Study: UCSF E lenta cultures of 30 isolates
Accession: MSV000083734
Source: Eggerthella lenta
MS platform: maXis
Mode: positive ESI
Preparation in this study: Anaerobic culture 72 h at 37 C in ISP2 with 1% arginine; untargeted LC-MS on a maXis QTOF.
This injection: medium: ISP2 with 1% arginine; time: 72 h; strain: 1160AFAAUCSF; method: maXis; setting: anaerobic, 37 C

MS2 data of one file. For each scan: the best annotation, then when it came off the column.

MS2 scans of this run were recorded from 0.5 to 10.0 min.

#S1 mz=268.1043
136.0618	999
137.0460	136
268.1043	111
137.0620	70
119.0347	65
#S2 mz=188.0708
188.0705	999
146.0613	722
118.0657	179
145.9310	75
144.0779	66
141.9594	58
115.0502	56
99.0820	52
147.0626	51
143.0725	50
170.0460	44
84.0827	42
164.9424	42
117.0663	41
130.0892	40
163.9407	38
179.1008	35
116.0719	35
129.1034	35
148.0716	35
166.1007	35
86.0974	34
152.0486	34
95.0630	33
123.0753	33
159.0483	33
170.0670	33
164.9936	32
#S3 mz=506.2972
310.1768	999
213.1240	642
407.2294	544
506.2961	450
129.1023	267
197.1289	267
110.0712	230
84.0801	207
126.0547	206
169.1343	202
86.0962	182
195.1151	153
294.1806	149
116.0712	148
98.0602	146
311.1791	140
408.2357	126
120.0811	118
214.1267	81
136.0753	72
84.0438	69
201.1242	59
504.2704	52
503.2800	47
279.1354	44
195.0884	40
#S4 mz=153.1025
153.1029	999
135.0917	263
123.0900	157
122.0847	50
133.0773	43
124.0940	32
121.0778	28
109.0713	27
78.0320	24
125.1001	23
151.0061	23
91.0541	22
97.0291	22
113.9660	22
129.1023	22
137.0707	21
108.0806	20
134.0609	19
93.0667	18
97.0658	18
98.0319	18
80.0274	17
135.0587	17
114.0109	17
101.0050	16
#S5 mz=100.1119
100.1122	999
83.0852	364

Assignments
S1 (268.1043): Adenosine, Nc1ncnc2c1ncn2C1OC(CO)C(O)C1O; C10H13N5O4, [M+H]+. No standard was run. Class: Purine nucleosides. RT = 0.6 min.
Fragment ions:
- 268.1043 = C10H14N5O4+ precursor
- 137.0460 = C5H5N4O+
- 136.0618 = C5H6N5+ protonated adenine
Chance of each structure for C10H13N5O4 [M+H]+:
- Adenosine, Nc1ncnc2c1ncn2C1OC(CO)C(O)C1O 92%
- none of these 8%
S2 (188.0708): Ion formula C11H10NO2+; adduct and structure open. RT = 1.6 min.
Fragment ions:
- 188.0705 = C11H10NO2+ precursor
- 146.0613 = C9H8NO+ loss of C2H2O
- 118.0657 = C8H8N+ loss of C3H2O2
S3 (506.2972): C25H40N5O6+; most likely C25H39N5O6 as [M+H]+. No structure assigned. Class: Polypeptides. RT = 2.3 min.
Fragment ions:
- 506.2961 = C25H40N5O6+ precursor
- 407.2294 = C20H31N4O5+ loss of C5H9NO
- 310.1768 = C15H24N3O4+
- 294.1806 = C15H24N3O3+
- 279.1354 = C14H19N2O4+
- 213.1240 = C10H17N2O3+
- 201.1242 = C9H17N2O3+
- 197.1289 = C10H17N2O2+
- 195.0884 = C8H11N4O2+
- 169.1343 = C9H17N2O+
- 136.0753 = C8H10NO+
- 129.1023 = C6H13N2O+
- 126.0547 = C6H8NO2+
- 120.0811 = C8H10N+
- 116.0712 = C5H10NO2+
- 110.0712 = C5H8N3+
- 98.0602 = C5H8NO+
- 86.0962 = C5H12N+
- 84.0801 = C5H10N+
- 84.0438 = C4H6NO+
Chance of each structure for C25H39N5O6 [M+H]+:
- CC(C)C(N)C(=O)N1CCCC1C(=O)N1CCCC1C(=O)N1CCCC1C(=O)N1CCCC1C(=O)O (in silico) 20%
- none of these 80%
S4 (153.1025): Ion formula C8H13N2O+; adduct and structure open. RT = 2.0 min.
Fragment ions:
- 153.1029 = C8H13N2O+ precursor
- 137.0707 = C7H9N2O+ loss of CH4
- 135.0917 = C8H11N2+ loss of H2O
- 122.0847 = C7H10N2+•
- 108.0806 = C7H10N+ loss of CH3NO
- 97.0658 = C6H9O+ loss of C2H4N2
- 91.0541 = C7H7+ loss of CH6N2O
Chance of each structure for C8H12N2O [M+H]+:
- CCc1cncc(CCO)n1 (in silico) 8%
- CCc1cnc(CCO)cn1 (in silico) 6%
- Cc1cnc(CCO)c(C)n1 (in silico) 4%
- none of these 82%
S5 (100.1119): Ion formula C6H14N+; adduct and structure open. RT = 0.6 min.
Fragment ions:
- 100.1122 = C6H14N+ precursor
- 83.0852 = C6H11+ loss of NH3
